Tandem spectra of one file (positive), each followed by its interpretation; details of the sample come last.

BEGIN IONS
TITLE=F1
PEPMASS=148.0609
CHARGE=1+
84.0447 100 C4H6NO+ loss of CH2O2 + H2O
67.0296 61
130.0506 34 C5H8NO3+ loss of H2O
102.0553 30 C4H8NO2+ loss of CH2O2
84.0811 25
130.0869 11
104.0532 11
108.0686 10
56.0501 9 C3H6N+ loss of C2H4O4
108.0560 8
123.9649 7
148.0610 7 C5H10NO4+ (precursor)
133.0325 6
85.0480 5
109.0765 5
124.9682 4
68.0499 3
107.0607 3
60.0813 3
93.0702 3
105.0703 3
131.0539 3
107.0859 3
61.0112 2
122.0717 2
112.0762 2
88.0395 2
102.0916 2
120.0120 2
64.9278 2
85.0287 1
108.0449 1
121.0766 1
85.0845 1
END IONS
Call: glutamic acid, NC(CCC(=O)O)C(=O)O; C5H9NO4, [M+H]+. No standard was run. Class: Carboxylic acids and derivatives. Estimated probability 0.93. RT = 6.0 min.
Candidates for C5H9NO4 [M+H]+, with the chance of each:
- glutamic acid, NC(CCC(=O)O)C(=O)O, p=0.93
- other, p=0.07

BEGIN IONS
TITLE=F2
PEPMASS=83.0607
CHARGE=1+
83.0607 100 C4H7N2+ (precursor)
56.0501 46 C3H6N+ loss of HCN
59.0497 12
74.0968 8
55.0378 7
55.0548 4
53.0028 4
57.0704 4
54.0344 3 C3H4N+ loss of CH3N
74.0604 2
61.0290 1
73.0652 1
75.0445 1
67.0546 1
71.0859 1
66.0344 1
60.0448 1
74.9861 1
72.9877 1
51.9695 1
END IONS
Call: C4H7N2+; most likely C4H6N2 as [M+H]+. No structure assigned. Estimated probability 0.98. RT = 6.0 min.
Candidates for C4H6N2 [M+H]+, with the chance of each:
- 1-Methylimidazole, Cn1ccnc1, p=0.36
- 4-methylimidazole, Cc1cnc[nH]1, p=0.07
- other, p=0.57

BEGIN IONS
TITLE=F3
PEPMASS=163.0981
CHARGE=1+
124.0875 100 C6H10N3+ loss of C2HN
81.0450 33 C4H5N2+ loss of C4H6N2
123.0796 25 C6H9N3+•
82.0529 22
163.0982 12 C8H11N4+ (precursor)
122.0718 11 C6H8N3+ loss of C2H3N
54.0344 6 C3H4N+
83.0607 3
83.0243 3
150.1033 2
123.0444 2
124.0510 2
100.0397 2
123.0557 2
140.0826 2
136.0878 1
105.0339 1
123.0123 1
121.0767 1
137.0718 1
END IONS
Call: Composition C8H11N4+; not identified further. Estimated probability 0.94. RT = 6.0 min

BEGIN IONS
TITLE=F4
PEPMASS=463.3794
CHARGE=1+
139.0761 100 C8H11O2+
127.0760 63 C7H11O2+
445.3686 40 C29H49O3+ loss of H2O
57.0705 35 C4H9+
463.3792 34 C29H51O4+ (precursor)
71.0860 30 C5H11+
85.1014 22 C6H13+
177.0918 21 C11H13O2+
95.0858 20 C7H11+
83.0858 18 C6H11+
69.0703 17 C5H9+
347.3316 16 C24H43O+
81.0702 16 C6H9+
97.1015 15 C7H13+
417.3734 14 C28H49O2+ loss of CH2O2
165.0915 14 C10H13O2+
109.0652 13 C7H9O+
123.0810 13 C8H11O+
125.0603 12 C7H9O2+
109.1016 12 C8H13+
111.1172 11 C8H15+
319.3005 10 C22H39O+
446.3714 10
140.0796 9
167.0708 9 C9H11O3+
113.0003 9
107.0859 9 C8H11+
151.0760 8 C9H11O2+
169.0266 8
149.0602 6 C9H9O2+
348.3349 6
55.0548 6 C4H7+
133.1018 6
163.0757 6 C10H11O2+
123.1174 5 C9H15+
105.0703 5 C8H9+
END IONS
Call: Composition C29H51O4+; not identified further. Estimated probability 0.99. RT = 6.0 min

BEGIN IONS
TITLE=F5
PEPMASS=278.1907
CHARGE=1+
278.1909 100 C20H24N+ (precursor)
95.0858 53 C7H11+
81.0702 46 C6H9+
91.0544 43 C7H7+
233.1331 43 C18H17+ loss of C2H7N
105.0702 34 C8H9+
67.0547 30 C5H7+
117.0703 28 C9H9+
109.1016 28 C8H13+
121.1017 19
219.0574 15
123.1173 15 C9H15+
261.2217 14
191.0863 12 C15H11+ loss of C5H13N
135.1174 12 C10H15+
93.0701 11 C7H9+
83.0859 11 C6H11+
107.0858 10 C8H11+
155.0861 10 C12H11+
69.0703 9 C5H9+
84.0810 9 C5H10N+
161.1328 8 C12H17+
97.1014 8 C7H13+
147.1175 8 C11H15+
97.0652 8
79.0546 8 C6H7+
234.1366 7
119.0861 7 C9H11+
243.2111 7
149.1330 7 C11H17+
133.1017 7
218.1096 6 C17H14+•
137.1333 6 C10H17+
111.0808 5
145.1018 5 C11H13+
131.0862 5 C10H11+
END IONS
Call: Composition C20H24N+; not identified further. Class: Dibenzocycloheptenes. Estimated probability 1.00. RT = 6.1 min

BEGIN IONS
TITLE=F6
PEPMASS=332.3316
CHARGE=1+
332.3319 100 C23H42N+ (precursor)
91.0544 54 C7H7+
240.2691 25 C16H34N+ loss of C7H8
58.0657 19 C3H8N+
241.2725 4
92.0577 4
119.0861 3 C9H11+
315.1958 1
269.1904 1
81.0702 1
95.0856 1
287.2011 1
END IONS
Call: Composition C23H42N+; not identified further. Estimated probability 1.00. RT = 6.1 min

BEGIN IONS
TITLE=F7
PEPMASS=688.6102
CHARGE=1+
313.2745 100 C19H37O3+
95.0858 22 C7H11+
314.2778 20
57.0705 19 C4H9+
71.0860 19 C5H11+
81.0702 15 C6H9+
239.2375 14 C16H31O+
109.1016 13 C8H13+
85.1015 12 C6H13+
83.0858 12 C6H11+
97.1015 11 C7H13+
69.0704 8 C5H9+
123.1173 7 C9H15+
57.0341 7 C3H5O+
75.0445 6 C3H7O2+
67.0547 5 C5H7+
266.2849 5 C18H36N+
111.1173 4 C8H15+
257.2479 4 C16H33O2+
137.1333 3
331.2850 3
55.0548 2
125.1330 2
59.0497 2
240.2408 2
249.2579 2
151.1487 2
123.0446 1
96.0891 1
267.2689 1
89.0599 1
221.2268 1
103.0757 1
165.1644 1
315.2808 1
110.1049 1
END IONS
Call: C40H82NO7+; most likely C40H78O7 as [M+NH4]+. No structure assigned. Estimated probability 0.91. RT = 6.2 min.
Candidates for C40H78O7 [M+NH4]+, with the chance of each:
- CCCCCCCCCCCCCCCCCC(=O)OCC(O)COCC(O)COC(=O)CCCCCCCCCCCCCCC (in silico), p=0.06
- CCCCCCCCCCCCCCCCCC(=O)OCC(COC(=O)CCCCCCCCCCCCCCC)OCC(O)CO, p=0.04
- CCCCCCCCCCCCCCCCCC(=O)OCC(CO)OC(CO)COC(=O)CCCCCCCCCCCCCCC, p=0.04
- other, p=0.86

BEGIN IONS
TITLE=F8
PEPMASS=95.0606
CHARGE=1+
54.0344 100 C3H4N+ loss of C2H3N
53.9981 50
95.0606 45 C5H7N2+ (precursor)
56.0501 5 C3H6N+ loss of C2HN
55.0378 4
69.0452 4 C3H5N2+ loss of C2H2
68.0499 4
67.0296 3
81.0450 3
67.0547 1
55.0297 1
80.0135 1
END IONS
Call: Composition C5H7N2+; not identified further. Estimated probability 1.00. RT = 6.2 min

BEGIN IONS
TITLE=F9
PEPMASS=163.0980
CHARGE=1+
124.0875 100 C6H10N3+ loss of C2HN
81.0451 29 C4H5N2+ loss of C4H6N2
82.0528 16
123.0796 15 C6H9N3+•
163.0982 10 C8H11N4+ (precursor)
122.0718 9 C6H8N3+ loss of C2H3N
54.0345 5 C3H4N+
83.0607 3
150.1028 2
83.0243 2
100.0396 2
140.0826 2
124.0513 1
123.0559 1
136.0876 1
123.0446 1
123.0123 1
END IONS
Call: Composition C8H11N4+; not identified further. Estimated probability 0.94. RT = 6.2 min

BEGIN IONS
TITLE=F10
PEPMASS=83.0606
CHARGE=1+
83.0607 100 C4H7N2+ (precursor)
56.0501 43 C3H6N+ loss of HCN
59.0497 11
55.0378 10
74.0969 8
54.0345 4 C3H4N+ loss of CH3N
55.0548 4
53.0028 4
61.0290 4
57.0705 4
74.0604 3
73.0652 2
67.0547 1
71.0860 1
81.0451 1
75.0445 1
67.0295 1
71.9952 1
53.9981 1
65.9513 1
END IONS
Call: C4H7N2+; most likely C4H6N2 as [M+H]+. No structure assigned. Estimated probability 0.98. RT = 6.2 min.
Candidates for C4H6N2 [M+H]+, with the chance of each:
- 1-Methylimidazole, Cn1ccnc1, p=0.36
- 4-methylimidazole, Cc1cnc[nH]1, p=0.07
- other, p=0.57

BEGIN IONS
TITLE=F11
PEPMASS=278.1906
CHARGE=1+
278.1910 100 C20H24N+ (precursor)
91.0544 38 C7H7+
233.1330 36 C18H17+ loss of C2H7N
105.0703 28 C8H9+
117.0704 25 C9H9+
191.0863 11 C15H11+ loss of C5H13N
84.0811 8 C5H10N+
234.1363 7
155.0863 7 C12H11+
95.0857 7
205.1026 7 C16H13+ loss of C4H11N
81.0702 6
218.1101 6 C17H14+•
58.0657 5 C3H8N+
67.0547 4
109.1016 4
129.0704 3 C10H9+
219.0573 3
92.0577 3
135.1175 3
118.0737 3
192.0893 2
69.0703 2
121.1016 2
93.0701 1
179.0866 1 C14H11+ loss of C6H13N
106.0738 1
219.1135 1
149.0239 1
178.0779 1
57.0705 1
83.0860 1
86.0968 1
173.1336 1
119.0865 1
91.9135 1
END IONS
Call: [M+H]+ of C20H23N. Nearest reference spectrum Amitriptyline, CN(C)CCC=C1c2ccccc2CCc2ccccc21; the fit is partial, so an isomer is as likely. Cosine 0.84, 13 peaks. RT = 6.2 min

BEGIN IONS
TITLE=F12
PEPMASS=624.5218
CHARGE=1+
95.0858 100 C7H11+
81.0702 96 C6H9+
279.2325 71 C18H31O2+
109.1016 61 C8H13+
67.0547 53 C5H7+
121.1018 42
59.0497 41 C3H7O+
261.2219 37 C18H29O+
135.1175 32 C10H15+
123.1173 31 C9H15+
147.1176 30 C11H15+
83.0858 29 C6H11+
69.0704 28 C5H9+
107.0859 27 C8H11+
310.3114 26 C20H40NO+
97.1015 24 C7H13+
93.0701 24 C7H9+
161.1328 23 C12H17+
71.0860 22 C5H11+
149.1331 22 C11H17+
243.2114 21 C18H27+
99.0808 20 C6H11O+
133.1018 20
105.0703 19 C8H9+
79.0546 19 C6H7+
119.0860 19 C9H11+
145.1018 17 C11H13+
163.1484 16 C12H19+
173.1179 16 C9H17O3+
91.0544 15 C7H7+
263.2377 15 C18H31O+
137.1332 14 C10H17+
131.0863 14 C10H11+
173.1332 14 C13H17+
55.0548 14 C4H7+
159.1172 13 C12H15+
END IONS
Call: Composition C37H70NO6+; not identified further. Estimated probability 0.92. RT = 6.3 min

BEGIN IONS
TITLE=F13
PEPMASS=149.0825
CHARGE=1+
67.0295 100 C3H3N2+ loss of C4H6N2
149.0826 25 C7H9N4+ (precursor)
109.0765 23 C6H9N2+ loss of CN2
84.0447 16
87.0043 10
108.0559 9 C5H6N3+ loss of C2H3N
104.0532 8
56.0501 7 C3H6N+ loss of C4H3N3
108.0685 7
133.0324 7
102.0552 6
68.0499 5 C4H6N+ loss of C3H3N3
86.0239 4
130.0505 3
110.0204 3
113.9641 3
85.0480 3
68.0329 3
122.0717 3
61.0112 2
121.0765 2
107.0607 2
110.0843 2
128.0199 2
85.0398 2
109.0399 2
141.0664 2
END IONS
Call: Composition C7H9N4+; not identified further. Estimated probability 0.99. RT = 6.3 min.
Candidates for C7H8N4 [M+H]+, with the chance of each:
- (2,6-dimethylpyrimidin-4-yl)cyanamide, Cc1cc(NC#N)nc(C)n1, p=0.08
- Cc1nc(C)nc(CC#N)n1 (in silico), p=0.03
- other, p=0.89

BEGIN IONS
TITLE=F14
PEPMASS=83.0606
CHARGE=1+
83.0606 100 C4H7N2+ (precursor)
56.0500 29 C3H6N+ loss of HCN
55.0378 13
59.0497 9
74.0968 8
54.0344 6 C3H4N+ loss of CH3N
55.0548 4
53.0028 3
67.0547 2
74.0603 2
73.0232 1
END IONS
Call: C4H7N2+; most likely C4H6N2 as [M+H]+. No structure assigned. Estimated probability 0.97. RT = 6.4 min.
Candidates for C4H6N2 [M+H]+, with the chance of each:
- 1-Methylimidazole, Cn1ccnc1, p=0.36
- 4-methylimidazole, Cc1cnc[nH]1, p=0.07
- other, p=0.57

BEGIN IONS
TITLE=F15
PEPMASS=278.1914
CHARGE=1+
278.1909 100 C20H24N+ (precursor)
233.1330 43 C18H17+ loss of C2H7N
91.0545 36 C7H7+
105.0703 33 C8H9+
117.0703 24 C9H9+
219.0575 20
191.0862 16 C15H11+ loss of C5H13N
155.0859 11 C12H11+
84.0811 9 C5H10N+
234.1362 7
95.0857 6
81.0702 5
179.0860 4 C14H11+ loss of C6H13N
67.0547 4
118.0737 3
58.0657 2 C3H8N+
149.0237 2
121.1016 2
218.1096 2
205.1020 2 C16H13+ loss of C4H11N
178.0784 2
109.1016 2
129.0706 2 C10H9+
92.0578 2
106.0736 2
137.1334 2
93.0703 2
192.0900 2
201.0470 1
156.9909 1
83.0859 1
71.0860 1
137.0973 1
206.2137 1
213.9240 1
56.9823 1
END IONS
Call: Formula C20H23N, ion [M+H]+. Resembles Amitriptyline (CN(C)CCC=C1c2ccccc2CCc2ccccc21) but not peak for peak; possibly an isomer. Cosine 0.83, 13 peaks. RT = 6.4 min

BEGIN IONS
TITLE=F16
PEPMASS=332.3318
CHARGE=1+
332.3318 100 C23H42N+ (precursor)
91.0544 52 C7H7+
240.2690 23 C16H34N+ loss of C7H8
58.0657 18 C3H8N+
119.0861 4 C9H11+
92.0578 3
241.2728 3
57.0704 1
89.0600 1
81.0701 1
71.0859 1
269.1914 1
211.1481 1
315.1965 1
123.1171 1
END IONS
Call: Composition C23H42N+; not identified further. Estimated probability 1.00. RT = 6.5 min

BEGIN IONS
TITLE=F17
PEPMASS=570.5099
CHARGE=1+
81.0702 100 C6H9+
274.2535 75 C19H32N+
95.0858 66 C7H11+
60.0449 52
257.2267 42 C19H29+
264.2689 39 C18H34N+
109.1016 38 C8H13+
282.2797 35 C18H36NO+
67.0547 33 C5H7+
69.0703 27 C5H9+
159.1173 26 C12H15+
83.0858 25 C6H11+
123.1173 25 C9H15+
145.1017 24 C11H13+
283.2830 23
135.1175 22 C10H15+
97.1015 20 C7H13+
121.1016 20
131.0862 19 C10H11+
554.5183 19
292.2635 19 C19H34NO+
173.1331 19 C13H17+
279.2320 18 C18H31O2+
536.5089 18
119.0861 18 C9H11+
147.1174 18 C11H15+
57.0705 18 C4H9+
93.0701 18 C7H9+
105.0702 17 C8H9+
107.0858 16 C8H11+
133.1019 16
79.0546 16 C6H7+
71.0860 13 C5H11+
275.2379 13 C19H31O+
280.2645 12 C18H34NO+
89.0600 12
END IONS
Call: Tentative composition C34H68NO5+. Estimated probability 0.54. RT = 6.5 min

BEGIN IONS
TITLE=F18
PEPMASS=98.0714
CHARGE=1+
98.0716 100 C4H8N3+ (precursor)
81.0451 74 C4H5N2+ loss of NH3
56.0501 33 C3H6N+ loss of CH2N2
57.0453 29 C2H5N2+ loss of C2H3N
58.0293 22
54.0345 19 C3H4N+ loss of CH4N2
72.0448 16
56.0137 5
71.0608 5 C3H7N2+ loss of HCN
82.0655 4
82.0484 4
58.0657 3 C3H8N+ loss of CN2
57.0215 3
80.0134 3
69.0452 2
70.0655 2
58.0531 1
81.0702 1
70.0292 1
55.0549 1
64.9021 1
55.0185 1
END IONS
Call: Composition C4H8N3+; not identified further. Estimated probability 1.00. RT = 6.5 min

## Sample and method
Organism: Mus musculus
Instrument: Q-Exactive
Preparation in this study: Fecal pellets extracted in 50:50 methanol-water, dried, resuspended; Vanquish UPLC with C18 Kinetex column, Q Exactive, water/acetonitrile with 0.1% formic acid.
Material: feces
Project: assorted dataset
